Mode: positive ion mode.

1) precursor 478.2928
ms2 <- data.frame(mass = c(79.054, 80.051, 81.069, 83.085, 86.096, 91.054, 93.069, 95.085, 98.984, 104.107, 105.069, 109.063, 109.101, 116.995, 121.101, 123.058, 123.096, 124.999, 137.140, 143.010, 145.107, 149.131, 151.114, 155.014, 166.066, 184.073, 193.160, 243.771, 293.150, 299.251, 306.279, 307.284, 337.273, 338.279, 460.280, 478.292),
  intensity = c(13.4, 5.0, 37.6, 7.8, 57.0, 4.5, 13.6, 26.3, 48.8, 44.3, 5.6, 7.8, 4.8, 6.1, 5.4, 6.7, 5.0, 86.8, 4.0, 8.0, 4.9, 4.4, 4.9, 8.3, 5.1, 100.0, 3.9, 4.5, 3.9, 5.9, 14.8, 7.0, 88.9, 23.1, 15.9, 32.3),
  label = c("C6H7+", NA, "C6H9+", "C6H11+", "C5H12N+", "C7H7+", "C7H9+", "C7H11+", "H4O4P+", "C5H14NO+", "C8H9+", "C7H9O+", "C8H13+", NA, "C9H13+", NA, NA, "C2H6O4P+", NA, "C2H8O5P+", NA, "C11H17+", NA, NA, "C12H8N+", "C5H15NO4P+", NA, NA, NA, NA, "C20H36NO+", NA, "C21H37O3+", NA, "C23H43NO6P+ (H2O lost)", NA))
What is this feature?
Ion formula C23H45NO7P+; adduct and structure open. Estimated probability 1.00. It comes off at 3.3 min.

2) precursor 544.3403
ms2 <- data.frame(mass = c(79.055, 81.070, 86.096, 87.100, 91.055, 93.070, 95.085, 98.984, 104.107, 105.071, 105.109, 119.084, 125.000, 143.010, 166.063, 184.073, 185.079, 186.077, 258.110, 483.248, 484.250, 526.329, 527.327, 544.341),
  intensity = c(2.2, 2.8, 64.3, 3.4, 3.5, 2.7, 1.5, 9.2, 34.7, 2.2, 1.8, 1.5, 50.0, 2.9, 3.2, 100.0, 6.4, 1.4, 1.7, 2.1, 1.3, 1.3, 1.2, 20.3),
  label = c(NA, NA, "C5H12N+", NA, NA, NA, NA, "H4O4P+", "C5H14NO+", NA, NA, NA, "C2H6O4P+", NA, NA, "C5H15NO4P+", NA, NA, NA, NA, NA, NA, NA, "C28H51NO7P+ (precursor)"))
Annotation?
[M+H]+ of LPC 20:4, C28H50NO7P (rule-based lipid annotation). It comes off at 3.4 min.

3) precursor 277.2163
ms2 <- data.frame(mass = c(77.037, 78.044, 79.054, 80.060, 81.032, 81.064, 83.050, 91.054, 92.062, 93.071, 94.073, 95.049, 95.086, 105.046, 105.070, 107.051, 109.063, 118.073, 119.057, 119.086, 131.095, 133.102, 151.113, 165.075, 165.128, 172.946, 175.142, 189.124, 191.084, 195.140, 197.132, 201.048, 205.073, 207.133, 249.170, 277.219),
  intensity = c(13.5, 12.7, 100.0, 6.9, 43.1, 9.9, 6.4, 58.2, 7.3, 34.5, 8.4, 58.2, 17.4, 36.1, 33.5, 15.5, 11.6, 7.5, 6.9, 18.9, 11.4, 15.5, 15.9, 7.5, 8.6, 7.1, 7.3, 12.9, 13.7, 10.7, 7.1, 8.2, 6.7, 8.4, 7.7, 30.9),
  label = c(NA, NA, "C6H7+", NA, "C5H5O+", NA, "C5H7O+", "C7H7+", NA, "C7H9+", NA, "C6H7O+", "C7H11+", NA, "C8H9+", NA, NA, NA, NA, "C9H11+", NA, "C10H13+", NA, NA, "C11H17O+", NA, NA, NA, NA, NA, "C15H17+ (C3H12O2 lost)", NA, NA, NA, NA, "C18H29O2+ (precursor)"))
Annotation?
Ion formula C18H29O2+; adduct and structure open. Estimated probability 1.00. It comes off at 3.6 min.

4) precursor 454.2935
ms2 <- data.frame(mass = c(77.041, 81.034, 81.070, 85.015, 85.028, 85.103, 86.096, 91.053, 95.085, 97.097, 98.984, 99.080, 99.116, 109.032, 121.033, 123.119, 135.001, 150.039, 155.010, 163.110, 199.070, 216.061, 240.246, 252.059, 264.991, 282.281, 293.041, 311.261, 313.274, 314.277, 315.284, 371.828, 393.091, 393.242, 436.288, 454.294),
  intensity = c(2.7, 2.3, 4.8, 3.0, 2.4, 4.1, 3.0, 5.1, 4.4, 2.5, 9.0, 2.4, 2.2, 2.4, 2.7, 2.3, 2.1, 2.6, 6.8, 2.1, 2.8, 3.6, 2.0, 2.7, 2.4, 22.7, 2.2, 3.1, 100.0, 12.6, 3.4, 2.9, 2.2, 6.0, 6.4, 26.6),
  label = c(NA, NA, "C6H9+", NA, NA, NA, NA, "C7H7+", "C7H11+", NA, "H4O4P+", NA, NA, NA, NA, NA, NA, NA, "C3H8O5P+", NA, NA, NA, NA, NA, NA, "C18H36NO+", NA, NA, "C19H37O3+", NA, NA, NA, NA, "C19H38O6P+ (C2H7NO lost)", NA, "C21H45NO7P+ (precursor)"))
Which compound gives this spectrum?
LPE 16:0, C21H44NO7P, [M+H]+; lysophosphatidylethanolamine by its class-specific fragments. Branching and the place of the chain on the backbone are not determined. It comes off at 3.4 min.

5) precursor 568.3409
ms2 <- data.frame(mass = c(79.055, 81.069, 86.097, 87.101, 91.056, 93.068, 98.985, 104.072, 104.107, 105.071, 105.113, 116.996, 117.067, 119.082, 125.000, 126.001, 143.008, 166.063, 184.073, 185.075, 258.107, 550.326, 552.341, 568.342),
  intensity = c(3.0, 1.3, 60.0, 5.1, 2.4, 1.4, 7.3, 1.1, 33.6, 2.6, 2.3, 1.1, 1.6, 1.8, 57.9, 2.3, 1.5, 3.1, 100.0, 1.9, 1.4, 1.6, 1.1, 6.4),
  label = c(NA, NA, "C5H12N+", NA, NA, NA, "H4O4P+", NA, "C5H14NO+", NA, NA, NA, NA, NA, "C2H6O4P+", NA, NA, NA, "C5H15NO4P+", NA, NA, NA, NA, "C30H51NO7P+ (precursor)"))
What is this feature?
Level 3: LPC 22:6 | C30H50NO7P | [M+H]+. It comes off at 3.4 min.

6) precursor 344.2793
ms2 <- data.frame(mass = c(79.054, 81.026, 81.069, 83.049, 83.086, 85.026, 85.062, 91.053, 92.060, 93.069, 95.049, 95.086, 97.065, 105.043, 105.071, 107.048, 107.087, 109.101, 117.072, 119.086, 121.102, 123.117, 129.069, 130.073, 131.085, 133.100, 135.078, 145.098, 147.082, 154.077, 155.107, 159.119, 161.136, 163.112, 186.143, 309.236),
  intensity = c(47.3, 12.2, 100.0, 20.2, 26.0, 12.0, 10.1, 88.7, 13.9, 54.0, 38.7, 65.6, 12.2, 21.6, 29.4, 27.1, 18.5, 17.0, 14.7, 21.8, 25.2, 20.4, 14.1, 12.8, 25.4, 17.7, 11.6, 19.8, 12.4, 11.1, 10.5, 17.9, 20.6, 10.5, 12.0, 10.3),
  label = c("C6H7+", NA, "C6H9+", "C5H7O+", "C6H11+", NA, NA, "C7H7+", NA, "C7H9+", "C6H7O+", "C7H11+", "C6H9O+", NA, "C8H9+", "C7H7O+", "C8H11+", "C8H13+", NA, "C9H11+", "C9H13+", "C9H15+", "C10H9+", NA, "C10H11+", NA, NA, NA, NA, NA, "C9H15O2+", NA, NA, "C11H15O+", NA, NA))
What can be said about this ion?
Ion formula C19H38NO4+; adduct and structure open. Estimated probability 0.92. It comes off at 3.6 min.

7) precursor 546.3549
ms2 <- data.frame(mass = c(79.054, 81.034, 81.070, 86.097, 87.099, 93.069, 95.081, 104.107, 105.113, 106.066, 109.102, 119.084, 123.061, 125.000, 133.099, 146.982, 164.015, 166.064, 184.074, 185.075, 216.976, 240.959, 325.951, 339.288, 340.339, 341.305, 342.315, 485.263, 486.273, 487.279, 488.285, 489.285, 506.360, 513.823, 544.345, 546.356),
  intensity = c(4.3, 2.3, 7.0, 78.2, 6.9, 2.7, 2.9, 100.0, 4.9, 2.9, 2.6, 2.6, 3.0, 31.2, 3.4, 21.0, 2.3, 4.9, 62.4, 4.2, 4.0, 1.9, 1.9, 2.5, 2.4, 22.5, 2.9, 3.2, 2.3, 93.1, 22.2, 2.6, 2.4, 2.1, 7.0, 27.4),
  label = c(NA, NA, NA, "C5H12N+", NA, NA, NA, "C5H14NO+", NA, NA, NA, NA, NA, NA, NA, "C2H5NaO4P+", NA, NA, NA, NA, NA, NA, NA, NA, NA, "C21H41O3+", NA, NA, NA, "C23H45NaO7P+ (C3H9N lost)", NA, NA, NA, NA, NA, "C26H54NNaO7P+ (precursor)"))
Identity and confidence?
Level 3: C26H54NO7P | [M+Na]+ | LPC 18:0 or isomer. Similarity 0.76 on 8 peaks. It comes off at 3.7 min.

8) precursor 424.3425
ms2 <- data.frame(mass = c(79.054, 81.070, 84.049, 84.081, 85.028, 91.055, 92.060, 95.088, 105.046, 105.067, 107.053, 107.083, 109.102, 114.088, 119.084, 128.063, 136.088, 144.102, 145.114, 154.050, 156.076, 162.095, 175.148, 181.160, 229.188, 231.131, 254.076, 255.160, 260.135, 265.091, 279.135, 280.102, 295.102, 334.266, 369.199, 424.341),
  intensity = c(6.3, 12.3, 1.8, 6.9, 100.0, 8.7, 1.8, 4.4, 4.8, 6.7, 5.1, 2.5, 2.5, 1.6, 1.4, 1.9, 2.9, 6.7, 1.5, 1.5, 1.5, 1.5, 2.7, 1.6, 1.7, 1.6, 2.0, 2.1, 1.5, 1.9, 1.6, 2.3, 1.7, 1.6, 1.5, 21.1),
  label = c("C6H7+", "C6H9+", NA, NA, "C4H5O2+", "C7H7+", NA, NA, NA, NA, NA, NA, "C8H13+", NA, "C9H11+", NA, NA, "C7H14NO2+", NA, NA, NA, NA, NA, NA, NA, NA, NA, NA, NA, NA, NA, NA, NA, NA, NA, "C25H46NO4+ (precursor)"))
What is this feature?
[M+H]+ of C25H45NO4. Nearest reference: CAR 18:2; the fit is partial. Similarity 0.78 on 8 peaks. It comes off at 3.4 min.

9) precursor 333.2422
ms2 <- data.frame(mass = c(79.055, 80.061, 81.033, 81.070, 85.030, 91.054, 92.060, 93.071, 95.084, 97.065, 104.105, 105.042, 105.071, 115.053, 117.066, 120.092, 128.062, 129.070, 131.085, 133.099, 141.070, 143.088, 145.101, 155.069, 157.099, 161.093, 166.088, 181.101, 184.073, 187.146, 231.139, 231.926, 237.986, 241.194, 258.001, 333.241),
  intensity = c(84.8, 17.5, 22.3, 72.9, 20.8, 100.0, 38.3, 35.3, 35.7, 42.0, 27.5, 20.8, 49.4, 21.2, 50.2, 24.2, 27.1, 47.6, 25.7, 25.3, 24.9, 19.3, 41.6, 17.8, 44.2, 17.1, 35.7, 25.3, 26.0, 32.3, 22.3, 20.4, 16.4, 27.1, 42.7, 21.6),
  label = c("C6H7+", NA, "C5H5O+", "C6H9+", "C4H5O2+", "C7H7+", NA, "C7H9+", NA, "C6H9O+", NA, NA, "C8H9+", "C9H7+", NA, NA, NA, "C10H9+", "C10H11+", NA, "C11H9+", NA, "C11H13+", "C8H11O3+", NA, NA, NA, "C14H13+", NA, NA, "C15H19O2+", NA, NA, "C18H25+ (C3H8O3 lost)", NA, "C21H33O3+ (precursor)"))
What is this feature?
Ion formula C21H33O3+; adduct and structure open. Estimated probability 0.99. It comes off at 3.7 min.

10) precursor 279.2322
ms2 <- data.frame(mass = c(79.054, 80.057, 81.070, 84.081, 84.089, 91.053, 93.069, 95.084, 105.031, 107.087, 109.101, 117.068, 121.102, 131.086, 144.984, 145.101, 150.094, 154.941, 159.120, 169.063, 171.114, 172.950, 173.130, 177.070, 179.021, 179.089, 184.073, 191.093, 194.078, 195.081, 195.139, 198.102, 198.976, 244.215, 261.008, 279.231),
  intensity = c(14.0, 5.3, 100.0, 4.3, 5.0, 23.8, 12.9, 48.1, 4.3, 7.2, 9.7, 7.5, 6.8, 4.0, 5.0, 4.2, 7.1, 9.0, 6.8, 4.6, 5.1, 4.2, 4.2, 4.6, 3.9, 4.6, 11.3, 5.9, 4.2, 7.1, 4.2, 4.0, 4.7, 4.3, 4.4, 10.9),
  label = c("C6H7+", NA, "C6H9+", NA, NA, "C7H7+", "C7H9+", "C7H11+", NA, "C8H11+", "C8H13+", NA, "C9H13+", "C10H11+", NA, "C11H13+", NA, NA, NA, NA, NA, NA, NA, NA, NA, NA, NA, NA, NA, NA, "C12H19O2+ (C6H12 lost)", NA, NA, NA, NA, "C18H31O2+ (precursor)"))
Best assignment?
Ion formula C18H31O2+; adduct and structure open. Estimated probability 1.00. It comes off at 3.5 min.

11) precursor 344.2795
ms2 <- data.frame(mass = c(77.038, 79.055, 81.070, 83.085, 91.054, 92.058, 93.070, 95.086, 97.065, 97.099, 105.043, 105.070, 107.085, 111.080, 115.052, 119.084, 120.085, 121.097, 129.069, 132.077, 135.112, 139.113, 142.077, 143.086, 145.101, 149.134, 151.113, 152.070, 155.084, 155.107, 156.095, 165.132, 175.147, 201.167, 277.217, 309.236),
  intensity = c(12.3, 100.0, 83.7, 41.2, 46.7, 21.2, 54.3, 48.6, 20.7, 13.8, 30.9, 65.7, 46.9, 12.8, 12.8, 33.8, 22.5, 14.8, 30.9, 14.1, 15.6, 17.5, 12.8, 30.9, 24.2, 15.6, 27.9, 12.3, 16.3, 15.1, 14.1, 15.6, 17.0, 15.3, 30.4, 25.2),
  label = c("C6H5+", "C6H7+", "C6H9+", "C6H11+", "C7H7+", NA, "C7H9+", "C7H11+", "C6H9O+", NA, NA, "C8H9+", "C8H11+", "C7H11O+", NA, NA, NA, NA, "C10H9+", NA, NA, NA, NA, "C11H11+", "C11H13+", "C11H17+", "C10H15O+", "C8H10NO2+", NA, "C9H15O2+", NA, NA, "C13H19+", NA, "C18H29O2+ (CH9NO2 lost)", NA))
Annotation?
Ion formula C19H38NO4+; adduct and structure open. Estimated probability 0.92. It comes off at 3.6 min.

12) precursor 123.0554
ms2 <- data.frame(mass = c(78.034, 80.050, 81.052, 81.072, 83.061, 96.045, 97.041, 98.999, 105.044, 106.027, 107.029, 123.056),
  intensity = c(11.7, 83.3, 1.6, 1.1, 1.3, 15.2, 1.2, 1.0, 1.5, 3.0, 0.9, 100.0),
  label = c("C5H4N+ (CH3NO lost)", "C5H6N+ (HNCO lost)", NA, NA, NA, "C5H6NO+ (HCN lost)", NA, NA, NA, NA, NA, "C6H7N2O+ (precursor)"))
Identity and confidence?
[M+H]+ of C6H6N2O: Nicotinamide, NC(=O)c1cccnc1. Estimated probability 0.90. It comes off at 3.5 min.
Ranked candidates for C6H6N2O [M+H]+: 0.90 Nicotinamide, NC(=O)c1cccnc1 | 0.10 other

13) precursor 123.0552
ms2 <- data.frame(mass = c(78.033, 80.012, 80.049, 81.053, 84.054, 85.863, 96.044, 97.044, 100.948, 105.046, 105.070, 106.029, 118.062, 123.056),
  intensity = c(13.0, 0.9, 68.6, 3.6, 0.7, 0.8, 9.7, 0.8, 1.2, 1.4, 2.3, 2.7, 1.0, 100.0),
  label = c("C5H4N+ (CH3NO lost)", NA, "C5H6N+ (HNCO lost)", NA, NA, NA, "C5H6NO+ (HCN lost)", NA, NA, NA, NA, NA, NA, "C6H7N2O+ (precursor)"))
Which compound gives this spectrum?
[M+H]+ of C6H6N2O: Nicotinamide, NC(=O)c1cccnc1. Estimated probability 0.90. It comes off at 3.5 min.
Ranked candidates for C6H6N2O [M+H]+: 0.90 Nicotinamide, NC(=O)c1cccnc1 | 0.10 other

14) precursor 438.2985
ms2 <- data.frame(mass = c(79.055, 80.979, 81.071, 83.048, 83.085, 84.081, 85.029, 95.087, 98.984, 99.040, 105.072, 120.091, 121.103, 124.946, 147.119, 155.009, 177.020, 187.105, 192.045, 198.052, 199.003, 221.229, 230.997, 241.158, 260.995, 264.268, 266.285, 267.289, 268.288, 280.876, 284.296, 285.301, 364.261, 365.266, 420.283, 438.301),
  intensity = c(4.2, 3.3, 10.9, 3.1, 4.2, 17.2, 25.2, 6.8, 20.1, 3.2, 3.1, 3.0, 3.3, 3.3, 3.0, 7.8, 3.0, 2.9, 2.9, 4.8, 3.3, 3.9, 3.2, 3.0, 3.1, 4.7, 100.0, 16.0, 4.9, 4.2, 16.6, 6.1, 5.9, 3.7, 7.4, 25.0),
  label = c("C6H7+", NA, NA, NA, "C6H11+", "C5H10N+", NA, "C7H11+", "H4O4P+", NA, NA, NA, NA, NA, NA, "C3H8O5P+", NA, NA, NA, "C5H13NO5P+", NA, NA, NA, NA, NA, NA, "C18H36N+", NA, NA, NA, "C18H38NO+", NA, "C18H39NO4P+ (C3H6O2 lost)", NA, NA, "C21H45NO6P+ (precursor)"))
Annotation?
C21H44NO6P, [M+H]+: LPE O-16:1 or an isomer (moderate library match). Double-bond position and branching are not determined. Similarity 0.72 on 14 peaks. It comes off at 3.5 min.

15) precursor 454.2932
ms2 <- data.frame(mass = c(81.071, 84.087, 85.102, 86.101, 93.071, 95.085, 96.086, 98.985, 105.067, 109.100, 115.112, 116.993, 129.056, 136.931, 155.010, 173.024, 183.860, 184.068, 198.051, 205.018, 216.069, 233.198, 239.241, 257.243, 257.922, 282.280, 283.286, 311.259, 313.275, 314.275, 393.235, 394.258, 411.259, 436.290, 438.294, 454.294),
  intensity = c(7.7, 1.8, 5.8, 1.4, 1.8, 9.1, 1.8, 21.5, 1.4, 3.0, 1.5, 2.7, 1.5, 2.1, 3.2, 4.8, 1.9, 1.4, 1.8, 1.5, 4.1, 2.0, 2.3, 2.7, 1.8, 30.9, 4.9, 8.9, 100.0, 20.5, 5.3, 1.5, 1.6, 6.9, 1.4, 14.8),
  label = c(NA, NA, "C6H13+", NA, NA, "C7H11+", NA, "H4O4P+", NA, NA, NA, NA, NA, NA, NA, NA, NA, NA, NA, NA, NA, NA, NA, NA, NA, "C18H36NO+", NA, "C19H35O3+", "C19H37O3+", NA, NA, NA, NA, NA, NA, "C21H45NO7P+ (precursor)"))
Annotation?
Level 3: LPE 16:0 | C21H44NO7P | [M+H]+. It comes off at 3.4 min.

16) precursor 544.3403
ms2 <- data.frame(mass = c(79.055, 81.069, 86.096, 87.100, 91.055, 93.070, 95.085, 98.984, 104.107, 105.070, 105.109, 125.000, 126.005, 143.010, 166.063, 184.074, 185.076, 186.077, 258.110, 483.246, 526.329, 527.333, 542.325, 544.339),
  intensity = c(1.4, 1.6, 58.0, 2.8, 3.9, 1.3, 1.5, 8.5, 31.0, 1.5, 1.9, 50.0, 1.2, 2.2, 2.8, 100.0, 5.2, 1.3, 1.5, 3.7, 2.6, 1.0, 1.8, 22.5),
  label = c(NA, NA, "C5H12N+", NA, NA, NA, NA, "H4O4P+", "C5H14NO+", NA, NA, "C2H6O4P+", NA, NA, NA, "C5H15NO4P+", NA, NA, NA, NA, NA, NA, NA, "C28H51NO7P+ (precursor)"))
Best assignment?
Level 3: LPC 20:4 | C28H50NO7P | [M+H]+. Double-bond position and branching are not determined. It comes off at 3.4 min.

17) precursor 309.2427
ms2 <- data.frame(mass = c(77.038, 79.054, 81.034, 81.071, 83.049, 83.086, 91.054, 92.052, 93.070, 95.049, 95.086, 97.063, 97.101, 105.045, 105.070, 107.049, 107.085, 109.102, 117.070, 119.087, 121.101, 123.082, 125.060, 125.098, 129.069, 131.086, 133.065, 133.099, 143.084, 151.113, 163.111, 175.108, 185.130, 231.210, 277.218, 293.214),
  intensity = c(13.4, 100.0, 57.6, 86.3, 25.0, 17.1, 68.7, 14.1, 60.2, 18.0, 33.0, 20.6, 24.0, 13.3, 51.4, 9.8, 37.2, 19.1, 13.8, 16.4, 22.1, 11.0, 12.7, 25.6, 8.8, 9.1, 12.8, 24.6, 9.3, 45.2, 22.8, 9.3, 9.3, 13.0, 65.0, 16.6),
  label = c("C6H5+", "C6H7+", "C5H5O+", "C6H9+", "C5H7O+", "C6H11+", "C7H7+", NA, "C7H9+", "C6H7O+", "C7H11+", NA, "C7H13+", NA, "C8H9+", "C7H7O+", "C8H11+", "C8H13+", "C9H9+", "C9H11+", "C9H13+", "C8H11O+", "C7H9O2+", NA, "C10H9+", "C10H11+", "C9H9O+", NA, "C11H11+", "C10H15O+", "C11H15O+", NA, NA, "C17H27+ (C2H6O3 lost)", "C18H29O2+ (CH4O lost)", NA))
What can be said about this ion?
Ion formula C19H33O3+; adduct and structure open. Estimated probability 1.00. It comes off at 3.6 min.

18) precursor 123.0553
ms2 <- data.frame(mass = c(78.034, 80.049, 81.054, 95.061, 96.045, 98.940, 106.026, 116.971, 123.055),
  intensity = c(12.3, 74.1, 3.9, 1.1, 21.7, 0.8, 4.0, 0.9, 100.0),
  label = c("C5H4N+ (CH3NO lost)", "C5H6N+ (HNCO lost)", NA, NA, "C5H6NO+ (HCN lost)", NA, NA, NA, "C6H7N2O+ (precursor)"))
What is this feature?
[M+H]+ of C6H6N2O: Nicotinamide, NC(=O)c1cccnc1. Likely class: Pyridines and derivatives. Estimated probability 0.90. It comes off at 3.6 min.
Ranked candidates for C6H6N2O [M+H]+: 0.90 Nicotinamide, NC(=O)c1cccnc1 | 0.10 other

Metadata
Sample origin: Mus musculus
Mass spectrometer: maXis
This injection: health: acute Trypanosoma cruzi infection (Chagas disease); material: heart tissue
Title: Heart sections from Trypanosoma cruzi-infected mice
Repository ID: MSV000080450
